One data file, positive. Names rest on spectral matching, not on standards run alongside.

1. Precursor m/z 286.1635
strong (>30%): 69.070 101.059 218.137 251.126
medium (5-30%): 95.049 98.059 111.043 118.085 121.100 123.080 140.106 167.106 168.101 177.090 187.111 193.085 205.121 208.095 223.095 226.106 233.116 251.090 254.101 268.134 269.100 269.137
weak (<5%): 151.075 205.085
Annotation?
The ion is C14H24NO5+. (p = 0.99). RT = 4.1 min.
Peak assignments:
- m/z 69.070 C5H9+
- m/z 95.049 C6H7O+
- m/z 101.059 C5H9O2+
- m/z 111.043 C6H7O2+
- m/z 121.100 C9H13+
- m/z 123.080 C8H11O+
- m/z 151.075 C9H11O2+
- m/z 167.106 C10H15O2+
- m/z 168.101 C9H14NO2+
- m/z 177.090 C11H13O2+
- m/z 187.111 C13H15O+
- m/z 193.085 C11H13O3+
- m/z 205.085 C12H13O3+
- m/z 205.121 C13H17O2+
- m/z 208.095 C11H14NO3+
- m/z 218.137 C10H20NO4+
- m/z 223.095 C12H15O4+
- m/z 226.106 C11H16NO4+
- m/z 233.116 C14H17O3+
- m/z 251.126 C14H19O4+
- m/z 269.137 C14H21O5+

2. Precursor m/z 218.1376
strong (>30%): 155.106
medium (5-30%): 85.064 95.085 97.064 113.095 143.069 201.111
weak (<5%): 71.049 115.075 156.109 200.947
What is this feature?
The ion is C10H20NO4+. (p = 1.00). RT = 4.1 min.
Peak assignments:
- m/z 85.064 C5H9O+
- m/z 95.085 C7H11+
- m/z 97.064 C6H9O+
- m/z 113.095 C7H13O+
- m/z 115.075 C6H11O2+
- m/z 143.069 C7H11O3+
- m/z 155.106 C9H15O2+
- m/z 201.111 C10H17O4+

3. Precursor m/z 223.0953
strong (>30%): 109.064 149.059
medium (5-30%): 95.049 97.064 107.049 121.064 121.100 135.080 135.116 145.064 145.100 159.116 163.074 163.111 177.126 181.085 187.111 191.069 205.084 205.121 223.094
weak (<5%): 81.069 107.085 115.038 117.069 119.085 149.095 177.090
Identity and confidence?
The ion is C12H15O4+. (p = 1.00). RT = 4.1 min.
Peak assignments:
- m/z 95.049 C6H7O+
- m/z 97.064 C6H9O+
- m/z 107.049 C7H7O+
- m/z 107.085 C8H11+
- m/z 109.064 C7H9O+
- m/z 117.069 C9H9+
- m/z 119.085 C9H11+
- m/z 121.064 C8H9O+
- m/z 121.100 C9H13+
- m/z 135.080 C9H11O+
- m/z 135.116 C10H15+
- m/z 145.064 C10H9O+
- m/z 145.100 C11H13+
- m/z 149.059 C9H9O2+
- m/z 163.074 C10H11O2+
- m/z 177.090 C11H13O2+
- m/z 181.085 C10H13O3+
- m/z 191.069 C11H11O3+
- m/z 205.084 C12H13O3+
- m/z 223.094 precursor

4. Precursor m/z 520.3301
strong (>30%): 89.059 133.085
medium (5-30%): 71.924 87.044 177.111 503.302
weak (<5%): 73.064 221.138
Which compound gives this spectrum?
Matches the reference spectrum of undecaethylene glycol. Formula C22H46O12, ion [M+NH4]+, structure OCCOCCOCCOCCOCCOCCOCCOCCOCCOCCOCCO. No standard was run, so an isomer is possible. (Organic oxygen compounds > Organooxygen compounds). RT = 4.0 min.
Peak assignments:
- m/z 73.064 C4H9O+
- m/z 87.044 C4H7O2+
- m/z 89.059 C4H9O2+ from *CCOCCO
- m/z 133.085 C6H13O3+ from *CCOCCOCCO
- m/z 177.111 C8H17O4+ from *CCOCCOCCOCCO
- m/z 221.138 C10H21O5+ from *CCOCCOCCOCCOCCO
- m/z 503.302 C22H47O12+

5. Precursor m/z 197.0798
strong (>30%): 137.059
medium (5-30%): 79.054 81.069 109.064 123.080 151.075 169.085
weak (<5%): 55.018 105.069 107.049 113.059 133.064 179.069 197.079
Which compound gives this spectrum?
The ion is C10H13O4+. (p = 1.00). RT = 4.0 min.
Peak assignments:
- m/z 79.054 C6H7+
- m/z 81.069 C6H9+
- m/z 109.064 C7H9O+
- m/z 123.080 C8H11O+
- m/z 137.059 C8H9O2+
- m/z 151.075 C9H11O2+
- m/z 169.085 C9H13O3+
- m/z 179.069 C10H11O3+
- m/z 197.079 precursor

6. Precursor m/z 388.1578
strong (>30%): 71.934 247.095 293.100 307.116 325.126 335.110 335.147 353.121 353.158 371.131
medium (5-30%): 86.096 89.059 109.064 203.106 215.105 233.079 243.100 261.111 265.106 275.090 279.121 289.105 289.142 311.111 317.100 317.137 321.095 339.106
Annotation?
C17H26NO9+; most likely C17H22O9 as [M+NH4]+. No structure assigned. Class: Prenol lipids. (p = 0.95). RT = 4.0 min.
Peak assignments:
- m/z 89.059 C4H9O2+
- m/z 109.064 C7H9O+
- m/z 203.106 C13H15O2+
- m/z 215.105 C14H15O2+
- m/z 243.100 C15H15O3+
- m/z 247.095 C14H15O4+
- m/z 261.111 C15H17O4+
- m/z 265.106 C14H17O5+
- m/z 275.090 C15H15O5+
- m/z 279.121 C15H19O5+
- m/z 289.105 C16H17O5+
- m/z 293.100 C15H17O6+
- m/z 307.116 C16H19O6+
- m/z 311.111 C15H19O7+
- m/z 317.100 C17H17O6+
- m/z 321.095 C16H17O7+
- m/z 325.126 C16H21O7+
- m/z 339.106 C16H19O8+
- m/z 353.121 C17H21O8+
- m/z 371.131 C17H23O9+

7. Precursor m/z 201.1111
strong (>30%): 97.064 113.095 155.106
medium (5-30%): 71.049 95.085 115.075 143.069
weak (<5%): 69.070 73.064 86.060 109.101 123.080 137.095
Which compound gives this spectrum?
The ion is C10H17O4+. May be an in-source fragment. (p = 0.99). RT = 4.1 min.
Peak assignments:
- m/z 71.049 C4H7O+
- m/z 95.085 C7H11+
- m/z 97.064 C6H9O+
- m/z 113.095 C7H13O+
- m/z 115.075 C6H11O2+
- m/z 137.095 C9H13O+
- m/z 143.069 C7H11O3+
- m/z 155.106 C9H15O2+

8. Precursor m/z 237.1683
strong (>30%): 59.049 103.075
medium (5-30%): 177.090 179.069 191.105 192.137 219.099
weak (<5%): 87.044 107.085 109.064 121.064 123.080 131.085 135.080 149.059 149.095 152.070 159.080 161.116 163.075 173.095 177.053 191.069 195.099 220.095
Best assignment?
C11H25O5+; most likely C11H24O5 as [M+H]+. No structure assigned. Class: Organooxygen compounds. (p = 0.96). RT = 4.1 min.
Peak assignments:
- m/z 59.049 C3H7O+
- m/z 103.075 C5H11O2+
- m/z 123.080 C8H11O+
- m/z 149.095 C10H13O+
- m/z 161.116 C8H17O3+

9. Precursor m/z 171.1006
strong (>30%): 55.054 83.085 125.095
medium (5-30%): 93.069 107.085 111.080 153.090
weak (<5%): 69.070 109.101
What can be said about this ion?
The ion is C9H15O3+. (p = 1.00). RT = 4.0 min.
Peak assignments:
- m/z 55.054 C4H7+
- m/z 69.070 C5H9+
- m/z 83.085 C6H11+
- m/z 93.069 C7H9+
- m/z 107.085 C8H11+
- m/z 111.080 C7H11O+
- m/z 125.095 C8H13O+
- m/z 153.090 C9H13O2+

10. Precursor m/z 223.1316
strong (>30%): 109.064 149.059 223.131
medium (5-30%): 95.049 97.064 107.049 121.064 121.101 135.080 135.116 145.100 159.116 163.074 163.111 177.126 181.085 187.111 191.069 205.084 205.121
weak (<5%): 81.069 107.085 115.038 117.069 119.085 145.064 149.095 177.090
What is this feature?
The ion is C13H19O3+. (p = 1.00). RT = 4.1 min.
Peak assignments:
- m/z 95.049 C6H7O+
- m/z 97.064 C6H9O+
- m/z 107.049 C7H7O+
- m/z 107.085 C8H11+
- m/z 109.064 C7H9O+
- m/z 117.069 C9H9+
- m/z 121.064 C8H9O+
- m/z 121.101 C9H13+
- m/z 135.080 C9H11O+
- m/z 135.116 C10H15+
- m/z 145.064 C10H9O+
- m/z 145.100 C11H13+
- m/z 149.059 C9H9O2+
- m/z 159.116 C12H15+
- m/z 163.074 C10H11O2+
- m/z 163.111 C11H15O+
- m/z 177.090 C11H13O2+
- m/z 177.126 C12H17O+
- m/z 181.085 C10H13O3+
- m/z 187.111 C13H15O+
- m/z 205.121 C13H17O2+
- m/z 223.131 precursor

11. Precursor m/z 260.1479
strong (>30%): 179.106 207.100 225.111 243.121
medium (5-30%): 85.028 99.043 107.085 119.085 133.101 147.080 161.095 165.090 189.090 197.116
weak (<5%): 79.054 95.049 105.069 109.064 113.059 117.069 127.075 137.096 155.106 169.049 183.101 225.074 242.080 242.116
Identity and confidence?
C12H22NO5+; most likely C12H18O5 as [M+NH4]+. No structure assigned. (p = 0.95). RT = 4.0 min.
Peak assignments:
- m/z 79.054 C6H7+
- m/z 85.028 C4H5O2+
- m/z 99.043 C5H7O2+
- m/z 107.085 C8H11+
- m/z 113.059 C6H9O2+
- m/z 119.085 C9H11+
- m/z 133.101 C10H13+
- m/z 137.096 C9H13O+
- m/z 147.080 C10H11O+
- m/z 161.095 C11H13O+
- m/z 165.090 C10H13O2+
- m/z 179.106 C11H15O2+
- m/z 189.090 C12H13O2+
- m/z 197.116 C11H17O3+
- m/z 207.100 C12H15O3+
- m/z 225.111 C12H17O4+
- m/z 243.121 C12H19O5+

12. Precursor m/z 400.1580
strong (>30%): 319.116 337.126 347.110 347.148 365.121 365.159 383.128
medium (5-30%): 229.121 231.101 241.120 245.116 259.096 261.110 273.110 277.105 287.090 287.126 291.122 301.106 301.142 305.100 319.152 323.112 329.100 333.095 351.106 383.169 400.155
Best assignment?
C18H26NO9+; most likely C18H22O9 as [M+NH4]+. No structure assigned. (p = 0.98). RT = 4.0 min.
Peak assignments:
- m/z 229.121 C15H17O2+
- m/z 231.101 C14H15O3+
- m/z 245.116 C15H17O3+
- m/z 259.096 C15H15O4+
- m/z 261.110 C15H17O4+
- m/z 273.110 C16H17O4+
- m/z 277.105 C15H17O5+
- m/z 287.090 C16H15O5+
- m/z 287.126 C17H19O4+
- m/z 291.122 C16H19O5+
- m/z 301.106 C17H17O5+
- m/z 305.100 C16H17O6+
- m/z 319.116 C17H19O6+
- m/z 329.100 C18H17O6+
- m/z 333.095 C17H17O7+
- m/z 337.126 C17H21O7+
- m/z 347.110 C18H19O7+
- m/z 351.106 C17H19O8+
- m/z 365.121 C18H21O8+
- m/z 400.155 precursor

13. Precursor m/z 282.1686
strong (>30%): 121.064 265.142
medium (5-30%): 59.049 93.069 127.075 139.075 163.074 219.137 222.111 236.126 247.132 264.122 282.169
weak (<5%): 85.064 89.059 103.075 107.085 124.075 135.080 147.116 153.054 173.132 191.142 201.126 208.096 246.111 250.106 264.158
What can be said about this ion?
The ion is C15H24NO4+. (p = 1.00). RT = 4.1 min.
Peak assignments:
- m/z 59.049 C3H7O+
- m/z 93.069 C7H9+
- m/z 103.075 C5H11O2+
- m/z 121.064 C8H9O+
- m/z 127.075 C7H11O2+
- m/z 135.080 C9H11O+
- m/z 139.075 C8H11O2+
- m/z 163.074 C10H11O2+
- m/z 201.126 C14H17O+
- m/z 219.137 C14H19O2+
- m/z 222.111 C12H16NO3+
- m/z 236.126 C13H18NO3+
- m/z 247.132 C15H19O3+
- m/z 264.158 C15H22NO3+
- m/z 265.142 C15H21O4+
- m/z 282.169 precursor

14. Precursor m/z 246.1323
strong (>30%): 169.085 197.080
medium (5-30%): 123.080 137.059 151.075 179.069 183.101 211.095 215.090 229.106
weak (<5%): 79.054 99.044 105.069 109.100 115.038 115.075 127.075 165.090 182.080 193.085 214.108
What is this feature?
The ion is C11H20NO5+. (p = 1.00). RT = 4.0 min.
Peak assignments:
- m/z 123.080 C8H11O+
- m/z 137.059 C8H9O2+
- m/z 151.075 C9H11O2+
- m/z 169.085 C9H13O3+
- m/z 179.069 C10H11O3+
- m/z 183.101 C10H15O3+
- m/z 197.080 C10H13O4+
- m/z 211.095 C11H15O4+
- m/z 215.090 C10H15O5+
- m/z 229.106 C11H17O5+

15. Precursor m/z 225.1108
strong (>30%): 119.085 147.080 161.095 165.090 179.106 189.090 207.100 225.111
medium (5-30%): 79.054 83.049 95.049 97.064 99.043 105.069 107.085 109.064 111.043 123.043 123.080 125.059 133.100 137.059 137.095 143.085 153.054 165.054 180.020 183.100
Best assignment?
The ion is C12H17O4+. (p = 1.00) Co-elutes with scan 11, which gives this ion as a fragment: possibly formed in the source. RT = 4.0 min.
Peak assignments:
- m/z 79.054 C6H7+
- m/z 83.049 C5H7O+
- m/z 95.049 C6H7O+
- m/z 97.064 C6H9O+
- m/z 99.043 C5H7O2+
- m/z 105.069 C8H9+
- m/z 107.085 C8H11+
- m/z 109.064 C7H9O+
- m/z 111.043 C6H7O2+
- m/z 119.085 C9H11+
- m/z 123.043 C7H7O2+
- m/z 123.080 C8H11O+
- m/z 125.059 C7H9O2+
- m/z 133.100 C10H13+
- m/z 137.059 C8H9O2+
- m/z 137.095 C9H13O+
- m/z 143.085 C11H11+
- m/z 147.080 C10H11O+
- m/z 153.054 C8H9O3+
- m/z 161.095 C11H13O+
- m/z 165.054 C9H9O3+
- m/z 165.090 C10H13O2+
- m/z 179.106 C11H15O2+
- m/z 183.100 C10H15O3+
- m/z 189.090 C12H13O2+
- m/z 207.100 C12H15O3+
- m/z 225.111 precursor

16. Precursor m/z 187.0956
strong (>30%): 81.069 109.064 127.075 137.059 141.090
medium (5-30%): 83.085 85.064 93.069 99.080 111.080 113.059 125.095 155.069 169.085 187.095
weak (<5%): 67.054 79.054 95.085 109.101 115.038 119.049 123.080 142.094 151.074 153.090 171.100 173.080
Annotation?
The ion is C9H15O4+. (p = 1.00). RT = 4.1 min.
Peak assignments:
- m/z 81.069 C6H9+
- m/z 83.085 C6H11+
- m/z 85.064 C5H9O+
- m/z 93.069 C7H9+
- m/z 99.080 C6H11O+
- m/z 109.064 C7H9O+
- m/z 111.080 C7H11O+
- m/z 113.059 C6H9O2+
- m/z 123.080 C8H11O+
- m/z 125.095 C8H13O+
- m/z 127.075 C7H11O2+
- m/z 137.059 C8H9O2+
- m/z 141.090 C8H13O2+
- m/z 155.069 C8H11O3+
- m/z 169.085 C9H13O3+
- m/z 173.080 C8H13O4+
- m/z 187.095 precursor

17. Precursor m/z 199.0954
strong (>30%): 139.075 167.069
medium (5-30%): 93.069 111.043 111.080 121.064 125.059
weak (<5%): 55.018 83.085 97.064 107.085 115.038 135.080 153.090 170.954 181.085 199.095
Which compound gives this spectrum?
The ion is C10H15O4+. (p = 1.00). RT = 4.1 min.
Peak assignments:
- m/z 93.069 C7H9+
- m/z 111.043 C6H7O2+
- m/z 111.080 C7H11O+
- m/z 121.064 C8H9O+
- m/z 125.059 C7H9O2+
- m/z 139.075 C8H11O2+
- m/z 167.069 C9H11O3+
- m/z 199.095 precursor

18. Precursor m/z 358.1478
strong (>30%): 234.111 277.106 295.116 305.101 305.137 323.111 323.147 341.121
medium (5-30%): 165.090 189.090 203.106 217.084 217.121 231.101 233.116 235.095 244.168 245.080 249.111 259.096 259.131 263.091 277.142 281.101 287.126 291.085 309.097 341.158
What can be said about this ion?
The ion is C16H24NO8+. (p = 1.00). RT = 4.0 min.
Peak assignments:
- m/z 165.090 C10H13O2+
- m/z 189.090 C12H13O2+
- m/z 203.106 C13H15O2+
- m/z 217.084 C13H13O3+
- m/z 217.121 C14H17O2+
- m/z 231.101 C14H15O3+
- m/z 233.116 C14H17O3+
- m/z 234.111 C13H16NO3+
- m/z 235.095 C13H15O4+
- m/z 245.080 C14H13O4+
- m/z 249.111 C14H17O4+
- m/z 259.096 C15H15O4+
- m/z 263.091 C14H15O5+
- m/z 277.106 C15H17O5+
- m/z 281.101 C14H17O6+
- m/z 291.085 C15H15O6+
- m/z 295.116 C15H19O6+
- m/z 305.101 C16H17O6+
- m/z 323.111 C16H19O7+
- m/z 341.121 C16H21O8+

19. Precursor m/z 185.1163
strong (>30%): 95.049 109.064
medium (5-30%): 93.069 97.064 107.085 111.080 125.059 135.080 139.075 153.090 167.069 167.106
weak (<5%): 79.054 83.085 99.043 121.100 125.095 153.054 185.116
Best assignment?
C10H17O3+; most likely C10H16O3 as [M+H]+. No structure assigned. (p = 0.90). RT = 4.1 min.
Peak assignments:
- m/z 93.069 C7H9+
- m/z 95.049 C6H7O+
- m/z 97.064 C6H9O+
- m/z 107.085 C8H11+
- m/z 109.064 C7H9O+
- m/z 111.080 C7H11O+
- m/z 125.059 C7H9O2+
- m/z 125.095 C8H13O+
- m/z 135.080 C9H11O+
- m/z 139.075 C8H11O2+
- m/z 153.090 C9H13O2+
- m/z 167.106 C10H15O2+
- m/z 185.116 precursor

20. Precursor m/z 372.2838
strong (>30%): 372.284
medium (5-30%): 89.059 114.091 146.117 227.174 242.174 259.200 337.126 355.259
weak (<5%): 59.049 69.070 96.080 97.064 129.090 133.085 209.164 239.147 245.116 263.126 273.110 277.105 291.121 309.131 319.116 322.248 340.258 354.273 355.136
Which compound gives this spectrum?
C19H38N3O4+; most likely C19H37N3O4 as [M+H]+. No structure assigned. Class: Fatty Acyls. (p = 0.98). RT = 4.0 min.
Peak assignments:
- m/z 59.049 C3H7O+
- m/z 69.070 C5H9+
- m/z 96.080 C6H10N+
- m/z 97.064 C6H9O+
- m/z 114.091 C6H12NO+
- m/z 129.090 C7H13O2+
- m/z 146.117 C7H16NO2+
- m/z 209.164 C12H21N2O+
- m/z 227.174 C12H23N2O2+
- m/z 242.174 C13H24NO3+
- m/z 259.200 C13H27N2O3+
- m/z 322.248 C18H32N3O2+
- m/z 340.258 C18H34N3O3+
- m/z 354.273 C19H36N3O3+
- m/z 372.284 precursor
Chance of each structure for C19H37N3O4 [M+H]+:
- COC(=O)CCCCCNC(=O)CCCCCNC(=O)CCCCCN (in silico) 0.17
- none of these 0.83

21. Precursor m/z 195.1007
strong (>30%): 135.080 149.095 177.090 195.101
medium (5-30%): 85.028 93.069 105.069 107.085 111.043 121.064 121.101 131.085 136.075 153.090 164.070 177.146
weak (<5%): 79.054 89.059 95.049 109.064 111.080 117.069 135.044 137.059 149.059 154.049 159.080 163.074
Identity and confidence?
The ion is C11H15O3+. (p = 1.00). RT = 4.1 min.
Peak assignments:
- m/z 79.054 C6H7+
- m/z 85.028 C4H5O2+
- m/z 93.069 C7H9+
- m/z 95.049 C6H7O+
- m/z 105.069 C8H9+
- m/z 107.085 C8H11+
- m/z 109.064 C7H9O+
- m/z 111.043 C6H7O2+
- m/z 111.080 C7H11O+
- m/z 117.069 C9H9+
- m/z 121.064 C8H9O+
- m/z 121.101 C9H13+
- m/z 131.085 C10H11+
- m/z 135.044 C8H7O2+
- m/z 135.080 C9H11O+
- m/z 137.059 C8H9O2+
- m/z 149.059 C9H9O2+
- m/z 149.095 C10H13O+
- m/z 153.090 C9H13O2+
- m/z 159.080 C11H11O+
- m/z 163.074 C10H11O2+
- m/z 177.090 C11H13O2+
- m/z 195.101 precursor

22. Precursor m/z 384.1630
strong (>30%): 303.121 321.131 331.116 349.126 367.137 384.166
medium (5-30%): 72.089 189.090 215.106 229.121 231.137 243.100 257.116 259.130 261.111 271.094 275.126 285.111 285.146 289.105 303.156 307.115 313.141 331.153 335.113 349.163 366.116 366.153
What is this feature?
C18H26NO8+; most likely C18H22O8 as [M+NH4]+. No structure assigned. (p = 0.95). RT = 4.0 min.
Peak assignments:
- m/z 189.090 C12H13O2+
- m/z 215.106 C14H15O2+
- m/z 229.121 C15H17O2+
- m/z 231.137 C15H19O2+
- m/z 243.100 C15H15O3+
- m/z 257.116 C16H17O3+
- m/z 261.111 C15H17O4+
- m/z 271.094 C16H15O4+
- m/z 275.126 C16H19O4+
- m/z 285.111 C17H17O4+
- m/z 289.105 C16H17O5+
- m/z 303.121 C17H19O5+
- m/z 321.131 C17H21O6+
- m/z 331.116 C18H19O6+
- m/z 349.126 C18H21O7+
- m/z 366.153 C18H24NO7+
- m/z 367.137 C18H23O8+
- m/z 384.166 precursor

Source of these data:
Source given for the study: environmental samples
Method: laboratory 30
Extract: PPL solid-phase extraction
Material: algae extract 45% in marine DOM
Study: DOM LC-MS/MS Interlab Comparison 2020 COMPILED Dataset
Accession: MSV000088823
